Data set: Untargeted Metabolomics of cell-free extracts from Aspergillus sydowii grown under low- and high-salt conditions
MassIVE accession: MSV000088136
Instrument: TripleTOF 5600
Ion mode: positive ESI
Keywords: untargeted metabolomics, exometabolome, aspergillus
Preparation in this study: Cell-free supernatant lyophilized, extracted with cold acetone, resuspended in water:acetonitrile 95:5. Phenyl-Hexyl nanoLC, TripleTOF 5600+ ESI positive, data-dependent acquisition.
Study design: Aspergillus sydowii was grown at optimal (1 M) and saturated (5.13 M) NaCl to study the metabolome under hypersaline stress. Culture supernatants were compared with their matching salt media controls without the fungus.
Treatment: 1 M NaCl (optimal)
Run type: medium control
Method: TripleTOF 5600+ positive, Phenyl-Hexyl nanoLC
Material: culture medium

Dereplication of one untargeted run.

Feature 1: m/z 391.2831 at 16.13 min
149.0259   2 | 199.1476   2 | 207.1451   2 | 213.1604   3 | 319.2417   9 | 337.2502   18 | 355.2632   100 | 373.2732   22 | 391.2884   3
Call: Ion formula C24H39O4+; adduct and structure open.
Peak assignments: m/z 319.2417 C24H31+ loss of H8O4; m/z 337.2502 C24H33O+ loss of 3 H2O; m/z 355.2632 C24H35O2+ loss of 2 H2O; m/z 373.2732 C24H37O3+ loss of H2O; m/z 391.2884 precursor

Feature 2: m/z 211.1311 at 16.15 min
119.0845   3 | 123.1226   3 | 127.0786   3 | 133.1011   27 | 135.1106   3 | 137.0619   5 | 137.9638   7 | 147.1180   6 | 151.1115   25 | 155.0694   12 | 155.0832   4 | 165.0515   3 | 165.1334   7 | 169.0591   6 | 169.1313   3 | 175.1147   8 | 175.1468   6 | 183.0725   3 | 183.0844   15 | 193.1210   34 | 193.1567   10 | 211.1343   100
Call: Ion formula C12H19O3+; adduct and structure open.
Chance of each structure for C12H18O3 [M+H]+: Jasmonic acid, CCC=CCC1C(=O)CCC1CC(=O)O (0.21); 2-[2-(3-methylbut-2-enyl)-3-oxocyclopentyl]acetic acid, CC(C)=CCC1C(=O)CCC1CC(=O)O (0.06); other (0.73)
Peak assignments: m/z 119.0845 C9H11+ loss of C3H8O3; m/z 133.1011 C10H13+ loss of C2H6O3; m/z 147.1180 C11H15+ loss of CH2O2 + H2O; m/z 151.1115 C10H15O+ loss of C2H4O2; m/z 155.0694 C8H11O3+ loss of C4H8; m/z 193.1210 C12H17O2+ loss of H2O; m/z 211.1343 precursor

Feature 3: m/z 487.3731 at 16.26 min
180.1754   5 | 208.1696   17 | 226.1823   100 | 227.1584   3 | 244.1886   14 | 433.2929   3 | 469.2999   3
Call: Ion formula C26H51N2O6+; adduct and structure open.
Peak assignments: m/z 180.1754 C12H22N+; m/z 208.1696 C13H22NO+; m/z 226.1823 C13H24NO2+; m/z 244.1886 C13H26NO3+

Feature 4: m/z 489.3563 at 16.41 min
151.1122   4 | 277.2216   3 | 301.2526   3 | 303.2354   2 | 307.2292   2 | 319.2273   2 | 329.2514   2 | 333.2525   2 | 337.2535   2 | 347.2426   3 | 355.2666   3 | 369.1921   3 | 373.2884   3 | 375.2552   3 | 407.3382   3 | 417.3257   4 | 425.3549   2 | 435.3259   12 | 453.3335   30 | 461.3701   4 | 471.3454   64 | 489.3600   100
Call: Ion formula C30H49O5+; adduct and structure open.
Peak assignments: m/z 151.1122 C10H15O+; m/z 301.2526 C21H33O+; m/z 355.2666 C24H35O2+; m/z 373.2884 C28H37+; m/z 375.2552 C23H35O4+; m/z 435.3259 C30H43O2+ loss of 3 H2O; m/z 453.3335 C30H45O3+ loss of 2 H2O; m/z 471.3454 C30H47O4+ loss of H2O; m/z 489.3600 precursor

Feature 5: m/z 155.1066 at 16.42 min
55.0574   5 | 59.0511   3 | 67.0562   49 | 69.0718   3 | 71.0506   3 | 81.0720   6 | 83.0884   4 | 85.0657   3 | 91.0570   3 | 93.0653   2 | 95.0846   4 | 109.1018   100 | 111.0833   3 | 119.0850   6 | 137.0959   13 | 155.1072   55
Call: Ion formula C9H15O2+; adduct and structure open.
Peak assignments: m/z 67.0562 C5H7+ loss of C4H8O2; m/z 109.1018 C8H13+ loss of CH2O2; m/z 119.0850 C9H11+ loss of 2 H2O; m/z 137.0959 C9H13O+ loss of H2O; m/z 155.1072 precursor

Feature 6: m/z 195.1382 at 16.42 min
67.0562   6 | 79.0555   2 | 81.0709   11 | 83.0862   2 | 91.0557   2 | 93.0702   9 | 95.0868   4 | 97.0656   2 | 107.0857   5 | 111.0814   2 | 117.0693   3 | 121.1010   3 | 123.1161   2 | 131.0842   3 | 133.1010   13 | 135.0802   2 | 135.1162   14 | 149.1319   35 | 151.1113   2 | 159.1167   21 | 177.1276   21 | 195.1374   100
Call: Ion formula C12H19O2+; adduct and structure open.
Peak assignments: m/z 79.0555 C6H7+; m/z 81.0709 C6H9+; m/z 83.0862 C6H11+; m/z 91.0557 C7H7+; m/z 93.0702 C7H9+; m/z 95.0868 C7H11+; m/z 97.0656 C6H9O+ loss of C6H10O; m/z 107.0857 C8H11+ loss of C4H8O2; m/z 111.0814 C7H11O+ loss of C5H8O; m/z 117.0693 C9H9+ loss of C3H10O2; m/z 121.1010 C9H13+ loss of C3H6O2; m/z 123.1161 C9H15+ loss of C3H4O2; m/z 131.0842 C10H11+ loss of C2H8O2; m/z 133.1010 C10H13+ loss of C2H6O2; m/z 135.0802 C9H11O+ loss of C3H8O; m/z 135.1162 C10H15+ loss of C2H4O2; m/z 149.1319 C11H17+ loss of CH2O2; m/z 151.1113 C10H15O+ loss of C2H4O; m/z 159.1167 C12H15+ loss of 2 H2O; m/z 177.1276 C12H17O+ loss of H2O; m/z 195.1374 precursor

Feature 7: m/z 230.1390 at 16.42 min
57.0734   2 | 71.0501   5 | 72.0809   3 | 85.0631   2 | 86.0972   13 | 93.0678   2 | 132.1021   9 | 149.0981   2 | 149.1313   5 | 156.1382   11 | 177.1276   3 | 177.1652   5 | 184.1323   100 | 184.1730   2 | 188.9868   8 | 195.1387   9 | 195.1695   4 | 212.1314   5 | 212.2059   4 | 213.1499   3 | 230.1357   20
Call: Ion C11H20NO4+, likely [M+H]+ of C11H19NO4; structure open. Likely class: Carboxylic acids and derivatives.
Peak assignments: m/z 71.0501 C4H7O+; m/z 86.0972 C5H12N+; m/z 132.1021 C6H14NO2+ loss of C5H6O2; m/z 156.1382 C9H18NO+ loss of C2H2O3; m/z 184.1323 C10H18NO2+ loss of CH2O2

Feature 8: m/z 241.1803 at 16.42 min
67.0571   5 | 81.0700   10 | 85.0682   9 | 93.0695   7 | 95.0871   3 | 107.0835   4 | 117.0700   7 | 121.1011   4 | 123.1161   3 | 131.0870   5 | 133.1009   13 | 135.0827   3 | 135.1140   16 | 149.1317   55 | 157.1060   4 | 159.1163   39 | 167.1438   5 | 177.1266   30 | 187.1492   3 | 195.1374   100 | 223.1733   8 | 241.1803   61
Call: Ion C14H25O3+, likely [M+H]+ of C14H24O3; structure open. Likely class: Fatty Acyls.
Chance of each structure for C14H24O3 [M+H]+: ethyl 7-(2-oxocyclopentyl)heptanoate, CCOC(=O)CCCCCCC1CCCC1=O (0.26); ethyl 6-(2-oxocyclohexyl)hexanoate, CCOC(=O)CCCCCC1CCCCC1=O (0.04); other (0.70)
Peak assignments: m/z 81.0700 C6H9+; m/z 93.0695 C7H9+; m/z 117.0700 C9H9+; m/z 121.1011 C9H13+; m/z 131.0870 C10H11+; m/z 149.1317 C11H17+ loss of C3H8O3; m/z 159.1163 C12H15+ loss of C2H10O3; m/z 167.1438 C11H19O+ loss of C3H6O2; m/z 177.1266 C12H17O+ loss of C2H8O2; m/z 195.1374 C12H19O2+ loss of C2H6O; m/z 241.1803 precursor

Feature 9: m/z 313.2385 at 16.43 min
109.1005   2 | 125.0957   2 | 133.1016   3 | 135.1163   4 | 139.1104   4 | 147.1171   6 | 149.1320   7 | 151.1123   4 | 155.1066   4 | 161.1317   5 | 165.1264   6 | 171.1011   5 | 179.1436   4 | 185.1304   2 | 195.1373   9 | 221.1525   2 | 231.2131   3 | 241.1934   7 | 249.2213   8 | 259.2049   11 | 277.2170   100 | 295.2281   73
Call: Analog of FA 18:2;O; mass difference +15.9949, +O. Ion C18H33O4+, neutral C18H32O4. Treat the relationship as a lead only.
Peak assignments: m/z 109.1005 C8H13+; m/z 125.0957 C8H13O+; m/z 133.1016 C10H13+; m/z 135.1163 C10H15+; m/z 139.1104 C9H15O+; m/z 147.1171 C11H15+; m/z 149.1320 C11H17+; m/z 151.1123 C10H15O+; m/z 155.1066 C9H15O2+; m/z 161.1317 C12H17+; m/z 165.1264 C11H17O+; m/z 179.1436 C12H19O+; m/z 195.1373 C12H19O2+; m/z 249.2213 C17H29O+ loss of CH2O2 + H2O; m/z 259.2049 C18H27O+ loss of 3 H2O; m/z 277.2170 C18H29O2+ loss of 2 H2O; m/z 295.2281 C18H31O3+ loss of H2O

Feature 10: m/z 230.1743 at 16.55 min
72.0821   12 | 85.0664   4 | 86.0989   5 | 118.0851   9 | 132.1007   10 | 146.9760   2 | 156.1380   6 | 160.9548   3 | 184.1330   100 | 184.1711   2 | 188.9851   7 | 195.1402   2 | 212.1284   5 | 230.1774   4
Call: Ion C12H24NO3+, likely [M+H]+ of C12H23NO3; structure open. Likely class: Carboxylic acids and derivatives.
Peak assignments: m/z 72.0821 C4H10N+; m/z 118.0851 C5H12NO2+; m/z 132.1007 C6H14NO2+ loss of C6H10O; m/z 156.1380 C9H18NO+ loss of C3H6O2; m/z 184.1330 C10H18NO2+ loss of C2H6O; m/z 230.1774 precursor

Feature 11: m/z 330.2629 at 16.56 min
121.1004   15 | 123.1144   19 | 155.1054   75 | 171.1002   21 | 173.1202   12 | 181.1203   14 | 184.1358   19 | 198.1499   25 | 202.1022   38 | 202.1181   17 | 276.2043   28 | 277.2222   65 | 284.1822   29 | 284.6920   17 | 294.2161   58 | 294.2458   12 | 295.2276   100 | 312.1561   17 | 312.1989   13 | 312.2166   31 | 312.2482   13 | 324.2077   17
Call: Ion formula C18H36NO4+; adduct and structure open.
Peak assignments: m/z 121.1004 C9H13+; m/z 155.1054 C9H15O2+; m/z 171.1002 C9H15O3+; m/z 181.1203 C11H17O2+; m/z 198.1499 C11H20NO2+; m/z 294.2458 C18H32NO2+ loss of 2 H2O; m/z 295.2276 C18H31O3+ loss of H2O + NH3

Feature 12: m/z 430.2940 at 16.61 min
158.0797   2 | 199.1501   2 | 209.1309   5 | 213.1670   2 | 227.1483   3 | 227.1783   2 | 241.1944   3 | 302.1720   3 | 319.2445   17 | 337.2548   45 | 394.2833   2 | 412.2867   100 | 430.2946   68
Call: Ion formula C26H40NO4+; adduct and structure open.
Peak assignments: m/z 209.1309 C16H17+; m/z 319.2445 C24H31+; m/z 337.2548 C24H33O+ loss of C2H7NO3; m/z 412.2867 C26H38NO3+ loss of H2O; m/z 430.2946 precursor
